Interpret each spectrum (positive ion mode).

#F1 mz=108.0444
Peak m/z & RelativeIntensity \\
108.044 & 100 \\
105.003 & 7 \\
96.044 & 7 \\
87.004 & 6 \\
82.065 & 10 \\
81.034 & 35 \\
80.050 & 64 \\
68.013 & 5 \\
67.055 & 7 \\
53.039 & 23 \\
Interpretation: Composition C6H6NO+; not identified further. Confidence 0.99. tR 0.0 min.
Chance of each structure: 3-amino-4-hydroxycyclohexa-2,5-dien-1-one, NC1=CC(=O)C=CC1O as [M+H-H2O]+, p=0.18; Pyridine-3-carbaldehyde, O=Cc1cccnc1 as [M+H]+, p=0.05; other, p=0.77

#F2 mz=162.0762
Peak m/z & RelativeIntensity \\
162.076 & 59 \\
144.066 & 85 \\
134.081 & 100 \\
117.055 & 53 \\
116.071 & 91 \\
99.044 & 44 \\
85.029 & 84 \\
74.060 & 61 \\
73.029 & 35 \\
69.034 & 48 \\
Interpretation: Composition C6H12NO4+; not identified further. Confidence 1.00. tR 0.1 min.

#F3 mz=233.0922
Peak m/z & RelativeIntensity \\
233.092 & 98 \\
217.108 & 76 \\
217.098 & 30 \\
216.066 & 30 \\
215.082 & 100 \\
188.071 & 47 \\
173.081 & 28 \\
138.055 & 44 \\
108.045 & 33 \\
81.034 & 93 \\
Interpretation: Assigned ions: 216.066 C12H10NO3+, 215.082 C12H11N2O2+, 188.071 C11H10NO2+, 138.055 C7H8NO2+, 108.045 C6H6NO+, 81.034 C5H5O+. Composition C12H13N2O3+; not identified further. Confidence 0.97. tR 0.1 min.

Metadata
Organism or sample type: Homo sapiens
Instrument: Q Exactive
Sample: material: human milk
MassIVE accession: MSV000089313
